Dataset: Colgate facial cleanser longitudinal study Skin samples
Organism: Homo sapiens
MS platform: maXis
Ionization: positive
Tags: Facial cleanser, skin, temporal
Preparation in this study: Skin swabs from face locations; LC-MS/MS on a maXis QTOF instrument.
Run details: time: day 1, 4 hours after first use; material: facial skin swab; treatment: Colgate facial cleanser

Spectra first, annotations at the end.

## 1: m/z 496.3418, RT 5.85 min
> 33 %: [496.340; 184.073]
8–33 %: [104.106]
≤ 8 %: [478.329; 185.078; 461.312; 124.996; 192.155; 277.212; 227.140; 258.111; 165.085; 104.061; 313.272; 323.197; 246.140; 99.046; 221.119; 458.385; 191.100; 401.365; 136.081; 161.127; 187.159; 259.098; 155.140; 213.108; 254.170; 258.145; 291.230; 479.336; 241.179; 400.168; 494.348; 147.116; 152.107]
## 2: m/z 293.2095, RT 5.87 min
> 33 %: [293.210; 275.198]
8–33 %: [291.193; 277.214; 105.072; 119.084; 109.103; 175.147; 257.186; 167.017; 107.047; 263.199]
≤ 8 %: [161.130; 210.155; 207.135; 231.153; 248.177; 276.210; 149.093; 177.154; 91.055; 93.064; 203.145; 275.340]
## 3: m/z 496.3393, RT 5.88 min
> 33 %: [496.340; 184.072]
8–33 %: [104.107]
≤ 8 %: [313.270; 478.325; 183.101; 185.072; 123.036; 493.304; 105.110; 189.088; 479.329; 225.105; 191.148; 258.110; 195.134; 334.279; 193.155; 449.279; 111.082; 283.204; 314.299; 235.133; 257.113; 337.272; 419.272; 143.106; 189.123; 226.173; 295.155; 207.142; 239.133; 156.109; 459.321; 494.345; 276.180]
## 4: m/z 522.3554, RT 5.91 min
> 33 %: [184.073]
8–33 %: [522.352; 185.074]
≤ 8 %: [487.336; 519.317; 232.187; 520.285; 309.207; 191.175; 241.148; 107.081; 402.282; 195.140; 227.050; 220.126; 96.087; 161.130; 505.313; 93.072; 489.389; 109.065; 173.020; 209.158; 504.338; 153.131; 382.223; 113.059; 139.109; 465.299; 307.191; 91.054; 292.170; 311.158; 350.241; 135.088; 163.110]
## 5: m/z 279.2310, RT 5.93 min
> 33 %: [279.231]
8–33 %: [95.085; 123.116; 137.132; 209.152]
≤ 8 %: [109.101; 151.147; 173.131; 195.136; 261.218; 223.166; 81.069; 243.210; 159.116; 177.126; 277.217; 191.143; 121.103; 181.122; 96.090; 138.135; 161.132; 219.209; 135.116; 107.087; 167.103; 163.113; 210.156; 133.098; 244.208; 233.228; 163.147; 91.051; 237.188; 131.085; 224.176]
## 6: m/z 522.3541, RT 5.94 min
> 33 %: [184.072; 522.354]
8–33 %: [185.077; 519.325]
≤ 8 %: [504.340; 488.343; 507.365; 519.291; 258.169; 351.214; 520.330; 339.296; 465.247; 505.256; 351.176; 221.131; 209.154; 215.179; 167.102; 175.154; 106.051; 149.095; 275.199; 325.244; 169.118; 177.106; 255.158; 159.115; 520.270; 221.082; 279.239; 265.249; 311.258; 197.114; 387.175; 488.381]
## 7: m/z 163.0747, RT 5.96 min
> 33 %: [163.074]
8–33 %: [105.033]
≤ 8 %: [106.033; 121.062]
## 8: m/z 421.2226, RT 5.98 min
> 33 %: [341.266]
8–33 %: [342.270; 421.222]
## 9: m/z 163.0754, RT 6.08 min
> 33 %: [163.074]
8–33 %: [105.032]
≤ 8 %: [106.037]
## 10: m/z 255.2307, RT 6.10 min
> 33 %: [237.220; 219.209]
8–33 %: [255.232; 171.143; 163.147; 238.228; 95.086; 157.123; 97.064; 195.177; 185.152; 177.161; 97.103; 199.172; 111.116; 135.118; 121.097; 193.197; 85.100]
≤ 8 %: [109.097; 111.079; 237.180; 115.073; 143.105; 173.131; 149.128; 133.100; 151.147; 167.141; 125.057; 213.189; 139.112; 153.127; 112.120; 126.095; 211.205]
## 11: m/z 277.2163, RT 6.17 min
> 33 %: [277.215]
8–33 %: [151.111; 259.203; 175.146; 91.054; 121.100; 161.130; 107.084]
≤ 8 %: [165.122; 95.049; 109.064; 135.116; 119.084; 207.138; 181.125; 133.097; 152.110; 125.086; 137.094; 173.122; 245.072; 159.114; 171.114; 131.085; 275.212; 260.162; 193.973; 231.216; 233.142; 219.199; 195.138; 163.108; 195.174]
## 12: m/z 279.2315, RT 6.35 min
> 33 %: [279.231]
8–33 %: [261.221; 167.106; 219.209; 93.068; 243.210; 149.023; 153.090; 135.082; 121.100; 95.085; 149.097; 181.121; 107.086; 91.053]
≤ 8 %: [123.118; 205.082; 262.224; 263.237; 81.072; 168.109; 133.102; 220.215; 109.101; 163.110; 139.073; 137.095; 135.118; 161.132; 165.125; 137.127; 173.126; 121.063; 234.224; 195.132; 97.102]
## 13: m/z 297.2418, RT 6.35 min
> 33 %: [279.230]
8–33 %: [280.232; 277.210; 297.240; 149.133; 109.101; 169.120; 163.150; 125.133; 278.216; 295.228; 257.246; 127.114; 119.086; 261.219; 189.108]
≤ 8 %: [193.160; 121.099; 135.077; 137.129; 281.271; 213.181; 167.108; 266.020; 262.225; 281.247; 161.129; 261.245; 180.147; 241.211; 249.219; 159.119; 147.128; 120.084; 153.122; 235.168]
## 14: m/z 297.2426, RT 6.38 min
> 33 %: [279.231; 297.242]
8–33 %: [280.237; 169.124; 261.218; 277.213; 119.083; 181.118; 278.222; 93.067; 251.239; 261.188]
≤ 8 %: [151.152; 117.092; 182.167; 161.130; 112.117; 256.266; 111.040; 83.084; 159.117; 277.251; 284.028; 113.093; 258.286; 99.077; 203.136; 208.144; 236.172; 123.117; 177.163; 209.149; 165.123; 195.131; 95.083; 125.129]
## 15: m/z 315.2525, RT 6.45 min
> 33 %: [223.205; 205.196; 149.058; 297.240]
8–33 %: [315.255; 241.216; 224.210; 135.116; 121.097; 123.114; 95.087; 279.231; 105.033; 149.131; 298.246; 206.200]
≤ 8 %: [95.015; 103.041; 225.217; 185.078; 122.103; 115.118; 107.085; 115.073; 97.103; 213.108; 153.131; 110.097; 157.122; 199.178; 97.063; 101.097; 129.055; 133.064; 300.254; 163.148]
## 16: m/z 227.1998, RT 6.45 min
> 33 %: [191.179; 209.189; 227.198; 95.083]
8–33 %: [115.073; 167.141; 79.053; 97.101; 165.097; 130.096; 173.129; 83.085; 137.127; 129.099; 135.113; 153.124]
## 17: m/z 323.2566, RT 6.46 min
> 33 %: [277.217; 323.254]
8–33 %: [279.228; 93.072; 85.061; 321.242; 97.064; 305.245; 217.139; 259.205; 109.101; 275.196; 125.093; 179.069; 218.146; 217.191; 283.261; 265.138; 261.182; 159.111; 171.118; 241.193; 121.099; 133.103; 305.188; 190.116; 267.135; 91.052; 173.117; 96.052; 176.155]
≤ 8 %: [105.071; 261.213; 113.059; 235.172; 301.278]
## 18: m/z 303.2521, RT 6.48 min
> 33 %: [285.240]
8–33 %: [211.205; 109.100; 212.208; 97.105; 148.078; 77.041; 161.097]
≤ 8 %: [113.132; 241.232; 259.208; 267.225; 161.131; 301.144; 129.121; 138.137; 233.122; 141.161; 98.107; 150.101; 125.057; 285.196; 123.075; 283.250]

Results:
1 (496.3418): The ion is C24H51NO7P+.
2 (293.2095): The ion is C16H30NaO3+. Another ion of the same compound would help confirm this.
3 (496.3393): [M+H]+ of LPC 16:0, C24H50NO7P (rule-based lipid annotation). Branching and the place of the chain on the backbone are not determined.
4 (522.3554): The ion is C26H53NO7P+.
5 (279.2310): C18H30O2, [M+H]+: FA 18:3 or an isomer (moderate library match).
6 (522.3541): Assigned ions: 504.340 C26H51NO6P+, 258.169 C13H24NO4+, 184.072 C5H15NO4P+. The ion is C26H53NO7P+.
7 (163.0747): The ion is C10H11O2+. Possibly formed in the source.
8 (421.2226): Likely formula C18H38O7S ([M+Na]+, ion C18H38NaO7S+).
Possible structures for C18H38O7S [M+Na]+ (probability): 2-[2-(2-dodecoxyethoxy)ethoxy]ethyl hydrogen sulfate, CCCCCCCCCCCCOCCOCCOCCOS(=O)(=O)O: 0.46; none of these: 0.54
9 (163.0754): The ion is C10H11O2+. Possibly formed in the source.
10 (255.2307): The ion is C16H31O2+.
11 (277.2163): The ion is C18H29O2+.
12 (279.2315): The ion is C18H31O2+.
13 (297.2418): The ion is C18H33O3+.
14 (297.2426): The ion is C18H33O3+.
15 (315.2525): Fragment formulas: 223.205 C15H27O+, 205.196 C15H25+. Likely formula C18H34O4 ([M+H]+, ion C18H35O4+). Class: Glycerolipids.
16 (227.1998): Likely formula C14H26O2 ([M+H]+, ion C14H27O2+). Class: Lactones.
Possible structures for C14H26O2 [M+H]+ (probability): delta-Tetradecalactone, CCCCCCCCCC1CCCC(=O)O1: 0.38; gamma-Tetradecalactone, CCCCCCCCCCC1CCC(=O)O1: 0.28; 5-(5-methylnonyl)oxolan-2-one, CCCCC(C)CCCCC1CCC(=O)O1: 0.04; 12-propyl-oxacyclododecan-2-one, CCCC1CCCCCCCCCC(=O)O1: 0.04; none of these: 0.26
17 (323.2566): The ion is C20H35O3+.
18 (303.2521): Lipid MG 14:0 (C17H34O4, [M+H]+); chains and positions are not fixed.
